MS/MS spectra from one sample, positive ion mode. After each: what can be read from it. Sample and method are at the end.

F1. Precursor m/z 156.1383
30-100% at m/z 72.0810 [C4H10N+ loss of C5H8O].
10-30% at m/z 115.9642, 74.9311, 57.0703 [C4H9+ loss of C5H9NO].
0-10% at m/z 151.9788, 133.9747, 126.9553, 113.9635, 74.9379, 72.9374, 56.9652, 55.0547.
ID: The ion is C9H18NO+. (p = 0.99). Eluted at 152 s.
Candidates, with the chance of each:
  0.25 Imagabalin, CCCC(C)CC(N)CC(=O)O as [M+H-H2O]+
  0.05 3-methyl-N-(2-methylprop-2-enyl)butanamide, C=C(C)CNC(=O)CC(C)C as [M+H]+
  0.70 not listed

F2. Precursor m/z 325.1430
30-100% at m/z 325.1429 [C20H21O4+ (precursor)], 147.0805 [C10H11O+ loss of C10H10O3].
10-30% at m/z 297.1115 [C18H17O4+ loss of C2H4], 173.0599 [C11H9O2+ loss of C9H12O2], 145.0650 [C10H9O+ loss of C10H12O3].
0-10% at m/z 285.0300, 265.0887, 173.0957 [C12H13O+ loss of C8H8O3], 162.0676 [C10H10O2+•], 161.0589 [C10H9O2+ loss of C10H12O2], 159.0809 [C11H11O+ loss of C9H10O3], 159.0448, 151.0389 [C8H7O3+ loss of C12H14O], 143.0857, 137.0594 [C8H9O2+ loss of C12H12O2], 134.0727, 131.0496 [C9H7O+ loss of C11H14O3], 103.0391, 91.0539, 89.0595, 87.0440 [C4H7O2+], 85.0280, 73.0287 [C3H5O2+].
ID: The ion is C20H21O4+. (p = 1.00). Eluted at 152 s.

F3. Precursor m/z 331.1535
30-100% at m/z 287.1273 [C17H19O4+ loss of C2H4O], 255.1013 [C16H15O3+ loss of C3H8O2], 227.1065 [C15H15O2+ loss of C4H8O3], 151.0755 [C9H11O2+ loss of C10H12O3], 149.0593 [C9H9O2+ loss of C10H14O3], 137.0596 [C8H9O2+ loss of C11H14O3].
10-30% at m/z 285.1116 [C17H17O4+ loss of C2H6O], 253.1219 [C17H17O2+ loss of C2H6O3], 195.0805 [C14H11O+ loss of C5H12O4], 189.0911 [C12H13O2+ loss of C7H10O3], 163.0755 [C10H11O2+ loss of C9H12O3].
0-10% at m/z 308.2766, 266.7765, 253.0862 [C16H13O3+ loss of C3H10O2], 225.0904 [C15H13O2+ loss of C4H10O3], 223.0762, 161.0597 [C10H9O2+ loss of C9H14O3], 152.0788, 80.9478.
ID: The ion is C19H23O5+. (p = 1.00). Eluted at 153 s.

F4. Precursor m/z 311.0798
30-100% at m/z 311.0800 [C12H15N4O4S+ (precursor)], 156.0767 [C6H10N3O2+ loss of C6H5NO2S], 156.0113 [C6H6NO2S+ loss of C6H9N3O2], 108.0443 [C6H6NO+].
10-30% at m/z 245.1030 [C12H13N4O2+ loss of H2O2S], 218.0229 [C6H8N3O4S+ loss of C6H7N], 92.0494 [C6H6N+].
0-10% at m/z 250.1772, 230.0794, 173.0582, 157.0809, 157.0146, 155.0688, 154.0611 [C6H8N3O2+ loss of C6H7NO2S], 127.0501 [C5H7N2O2+ loss of C7H8N2O2S], 110.0599 [C6H8NO+], 89.0596, 73.0286, 68.0498.
ID: Level 2: Sulfadimethoxine | C12H14N4O4S | [M+H]+ | COc1cc(NS(=O)(=O)c2ccc(N)cc2)nc(OC)n1 Could also be Sulfadoxine (COc1ncnc(NS(=O)(=O)c2ccc(N)cc2)c1OC). Belongs to Benzenoids > Benzene and substituted derivatives. Eluted at 154 s.

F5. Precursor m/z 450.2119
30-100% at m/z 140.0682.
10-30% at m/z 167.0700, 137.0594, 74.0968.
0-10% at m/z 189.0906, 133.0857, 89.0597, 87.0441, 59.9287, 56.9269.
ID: Unknown. Eluted at 155 s.

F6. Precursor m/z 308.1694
30-100% at m/z 155.0700 [C8H11O3+ loss of C5H15NO4], 119.0702 [C5H11O3+ loss of C8H15NO4], 101.0597 [C5H9O2+], 87.0440 [C4H7O2+], 69.0337 [C4H5O+].
10-30% at m/z 205.1069 [C9H17O5+ loss of C4H9NO2], 187.0964 [C9H15O4+ loss of C4H11NO3], 173.0806 [C8H13O4+ loss of C5H13NO3], 59.0496 [C3H7O+].
0-10% at m/z 191.0917.
ID: The ion is C13H26NO7+. Class: Carboxylic acids and derivatives. (p = 1.00). Eluted at 161 s.

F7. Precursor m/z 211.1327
30-100% at m/z 179.1066 [C11H15O2+ loss of CH4O], 123.1168 [C9H15+ loss of C3H4O3], 95.0491 [C6H7O+ loss of C6H12O2].
10-30% at m/z 151.1116 [C10H15O+ loss of C2H4O2], 139.0753 [C8H11O2+ loss of C4H8O], 137.0961 [C9H13O+ loss of C3H6O2], 109.1012 [C8H13+ loss of C4H6O3], 95.0855 [C7H11+ loss of C5H8O3], 75.0443 [C3H7O2+ loss of C9H12O].
0-10% at m/z 183.1376, 180.1100, 168.0764, 161.0963 [C11H13O+ loss of CH6O2], 135.1170, 133.1014 [C10H13+ loss of C2H6O3], 124.1203, 119.0855, 109.0648, 107.0857 [C8H11+ loss of C4H8O3], 88.9526, 87.0440 [C4H7O2+ loss of C8H12O], 85.0649 [C5H9O+ loss of C7H10O2], 81.0700 [C6H9+ loss of C6H10O3], 80.9479, 69.0702 [C5H9+ loss of C7H10O3], 67.0546.
ID: The ion is C12H19O3+. (p = 1.00). Eluted at 168 s.

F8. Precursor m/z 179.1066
30-100% at m/z 179.1066 [C11H15O2+ (precursor)], 95.0491 [C6H7O+ loss of C5H8O], 73.0286 [C3H5O2+ loss of C8H10].
10-30% at m/z 137.0961 [C9H13O+ loss of C2H2O], 97.9913, 89.0598, 56.9653.
0-10% at m/z 164.0833, 161.0961 [C11H13O+ loss of H2O], 161.0595, 155.9750, 151.1115 [C10H15O+ loss of CO], 147.0438, 137.0596, 133.1010 [C10H13+ loss of CH2O2], 121.0647 [C8H9O+ loss of C3H6O], 119.0491 [C8H7O+ loss of C3H8O], 116.0018, 95.0855 [C7H11+ loss of C4H4O2], 91.0542 [C7H7+ loss of C4H8O2], 58.0655.
ID: The ion is C11H15O2+. (p = 1.00). Eluted at 168 s.

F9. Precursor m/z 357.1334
30-100% at m/z 339.1241 [C20H19O5+ loss of H2O], 321.1124 [C20H17O4+ loss of 2 H2O], 307.0953 [C19H15O4+ loss of CH6O2], 289.0855 [C19H13O3+ loss of CH8O3], 165.0544 [C9H9O3+ loss of C11H12O3], 137.0596 [C8H9O2+], 89.0597 [C4H9O2+], 73.0286 [C3H5O2+].
10-30% at m/z 327.1227 [C19H19O5+ loss of CH2O], 309.1123 [C19H17O4+ loss of CH4O2], 279.1012 [C18H15O3+ loss of C2H6O3], 277.0849 [C18H13O3+ loss of C2H8O3], 261.0900 [C18H13O2+ loss of C2H8O4], 247.0758 [C17H11O2+ loss of C3H10O4], 219.0807 [C16H11O+ loss of C4H10O5], 203.0705 [C12H11O3+ loss of C8H10O3], 177.0550 [C10H9O3+ loss of C10H12O3], 175.0758 [C11H11O2+ loss of C9H10O4], 161.0596 [C10H9O2+ loss of C10H12O4], 133.0865 [C6H13O3+].
0-10% at m/z 357.1336 [C20H21O6+ (precursor)], 322.1164, 310.1153, 308.1004, 306.0882, 295.0973 [C18H15O4+ loss of C2H6O2], 290.0929, 283.1749, 278.0945, 275.0695 [C18H11O3+ loss of C2H10O3], 274.0620, 257.0604, 249.0913 [C17H13O2+ loss of C3H8O4], 215.0693 [C13H11O3+ loss of C7H10O3], 153.0546 [C8H9O3+], 149.0601 [C9H9O2+].
ID: The ion is C20H21O6+. (p = 1.00). Eluted at 168 s.

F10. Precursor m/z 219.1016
30-100% at m/z 219.1017 [C13H15O3+ (precursor)], 201.0910 [C13H13O2+ loss of H2O], 189.0909 [C12H13O2+ loss of CH2O], 174.0675 [C11H10O2+•].
10-30% at m/z 159.0805 [C11H11O+ loss of C2H4O2], 157.0647 [C11H9O+ loss of C2H6O2], 141.0696 [C11H9+ loss of C2H6O3], 131.0855 [C10H11+ loss of C3H4O3], 129.0698 [C10H9+ loss of C3H6O3], 87.0440 [C4H7O2+ loss of C9H8O].
0-10% at m/z 202.0942, 200.1277, 191.1068 [C12H15O2+ loss of CO], 190.0939, 186.0674, 175.0750 [C11H11O2+ loss of C2H4O], 172.9537, 170.0725, 169.0652 [C12H9O+ loss of CH6O2], 163.0751, 158.0720.
ID: The ion is C13H15O3+. (p = 1.00). Eluted at 169 s.

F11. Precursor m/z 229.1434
30-100% at m/z 127.1116 [C8H15O+ loss of C4H6O3], 109.1011 [C8H13+ loss of C4H8O4].
10-30% at m/z 197.1167 [C11H17O3+ loss of CH4O], 195.1380, 179.1066 [C11H15O2+ loss of CH6O2], 173.1172 [C9H17O3+ loss of C3H4O], 161.0963 [C11H13O+ loss of CH8O3], 137.0961 [C9H13O+ loss of C3H8O3], 123.1168 [C9H15+ loss of C3H6O4].
0-10% at m/z 155.1069 [C9H15O2+ loss of C3H6O2], 151.1116, 149.1326, 133.1014, 121.1010, 119.0854 [C9H11+ loss of C3H10O4], 110.1044, 95.0852, 95.0491 [C6H7O+ loss of C6H14O3], 69.0702.
ID: Ion C12H21O4+, likely [M+H]+ of C12H20O4; structure open. Class: Keto acids and derivatives. (p = 0.99). Eluted at 169 s.

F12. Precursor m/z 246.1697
30-100% at m/z 211.1327 [C12H19O3+ loss of H2O + NH3], 197.1171 [C11H17O3+ loss of CH7NO], 179.1066 [C11H15O2+ loss of CH9NO2], 127.1116 [C8H15O+ loss of C4H9NO3], 124.0869, 109.1011 [C8H13+ loss of C4H11NO4].
10-30% at m/z 240.9099, 173.1171 [C9H17O3+ loss of C3H7NO], 161.0958 [C11H13O+ loss of CH11NO3], 155.1066 [C9H15O2+ loss of C3H9NO2], 137.0957 [C9H13O+ loss of C3H11NO3], 123.1168 [C9H15+ loss of C3H9NO4].
0-10% at m/z 228.1226, 198.1206, 183.1372, 151.1116, 119.0856 [C9H11+ loss of C3H13NO4], 110.1044, 104.0922, 95.0493 [C6H7O+ loss of C6H17NO3], 84.9597.
ID: Ion C12H24NO4+, likely [M+NH4]+ of C12H20O4; structure open. Class: Keto acids and derivatives. (p = 0.98). Eluted at 169 s.

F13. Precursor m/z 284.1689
30-100% at m/z 239.1487 [C10H23O6+ loss of CH3NO], 133.0858 [C6H13O3+ loss of C5H13NO4], 89.0597 [C4H9O2+ loss of C7H17NO5], 73.0286 [C3H5O2+].
0-10% at m/z 267.1445 [C11H23O7+ loss of NH3], 253.0855, 225.0911, 177.1123 [C8H17O4+ loss of C3H9NO3], 107.0706, 90.0633, 87.0441.
ID: Ion C11H26NO7+, likely [M+NH4]+ of C11H22O7; structure open. Class: Carboxylic acids and derivatives. (p = 0.94). Eluted at 172 s.
Candidates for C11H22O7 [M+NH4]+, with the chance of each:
  0.21 O=COCCOCCOCCOCCOCCO (in silico)
  0.79 not listed

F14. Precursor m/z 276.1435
30-100% at m/z 155.0702 [C8H11O3+ loss of C4H11NO3], 69.0338 [C4H5O+].
10-30% at m/z 259.1168 [C12H19O6+ loss of NH3].
0-10% at m/z 276.1435 [C12H22NO6+ (precursor)], 253.0649, 241.1066, 173.0806 [C8H13O4+ loss of C4H9NO2], 157.0496 [C7H9O4+ loss of C5H13NO2], 87.0440 [C4H7O2+ loss of C8H15NO4], 70.0371.
ID: The ion is C12H22NO6+. (p = 1.00). Eluted at 173 s.

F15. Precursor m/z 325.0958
30-100% at m/z 325.0960 [C13H17N4O4S+ (precursor)], 170.0922 [C7H12N3O2+ loss of C6H5NO2S], 156.0112 [C6H6NO2S+ loss of C7H11N3O2], 142.0610 [C5H8N3O2+ loss of C8H9NO2S].
10-30% at m/z 297.0643, 131.0491, 108.0443 [C6H6NO+], 92.0494 [C6H6N+].
0-10% at m/z 298.0753, 259.1182, 232.0386, 231.0869, 227.0224, 204.0078, 169.0843, 163.0750, 157.0149, 153.1271, 137.0598, 132.0518, 110.0599 [C6H8NO+], 87.0440, 69.0702, 55.0183.
ID: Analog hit: sulfacytine | CCn1ccc(NS(=O)(=O)c2ccc(N)cc2)nc1=O | [M+H]+ | delta +30.0106 | +CH2O. (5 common, 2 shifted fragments) So [M+H]+ of C13H16N4O4S. The link is tentative. Eluted at 175 s.

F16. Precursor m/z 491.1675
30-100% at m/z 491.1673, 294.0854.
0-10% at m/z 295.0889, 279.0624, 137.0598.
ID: Not annotated. Eluted at 178 s.

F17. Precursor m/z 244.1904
30-100% at m/z 226.1802 [C13H24NO2+ loss of H2O].
10-30% at m/z 180.1746 [C12H22N+ loss of CH2O2 + H2O], 163.1481 [C12H19+ loss of CH7NO3].
0-10% at m/z 227.1834, 226.2169, 208.1701 [C13H22NO+ loss of 2 H2O], 198.1844, 181.1585, 175.0159, 173.1327 [C13H17+ loss of H9NO3], 121.1012 [C9H13+ loss of C4H13NO3], 111.0805, 107.0853 [C8H11+ loss of C5H15NO3], 100.0753, 97.1012 [C7H13+ loss of C6H13NO3], 97.0648, 95.0854 [C7H11+ loss of C6H15NO3], 83.0856 [C6H11+ loss of C7H15NO3], 81.0700 [C6H9+ loss of C7H17NO3], 69.0702.
ID: Ion C13H26NO3+, likely [M+H]+ of C13H25NO3; structure open. Class: Fatty Acyls. (p = 0.96). Eluted at 182 s.
Candidates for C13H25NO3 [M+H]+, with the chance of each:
  0.21 13-amino-13-oxotridecanoic acid, NC(=O)CCCCCCCCCCCC(=O)O (in silico)
  0.79 not listed

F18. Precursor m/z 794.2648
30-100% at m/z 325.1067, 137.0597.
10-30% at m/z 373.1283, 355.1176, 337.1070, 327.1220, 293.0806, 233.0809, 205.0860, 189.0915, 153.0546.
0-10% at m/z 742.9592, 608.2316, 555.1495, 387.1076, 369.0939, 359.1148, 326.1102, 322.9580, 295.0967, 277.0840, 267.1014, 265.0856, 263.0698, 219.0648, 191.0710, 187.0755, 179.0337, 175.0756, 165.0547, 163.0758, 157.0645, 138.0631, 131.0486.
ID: No annotation. Eluted at 182 s.

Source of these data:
Source given for the study: environmental samples
Acquired on: Q Exactive
Preparation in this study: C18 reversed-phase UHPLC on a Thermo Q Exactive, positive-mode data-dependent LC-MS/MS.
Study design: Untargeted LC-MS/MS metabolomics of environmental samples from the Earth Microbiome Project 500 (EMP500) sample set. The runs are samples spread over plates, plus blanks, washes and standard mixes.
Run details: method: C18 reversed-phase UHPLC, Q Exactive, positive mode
Project: EMP 500 Metabolomics
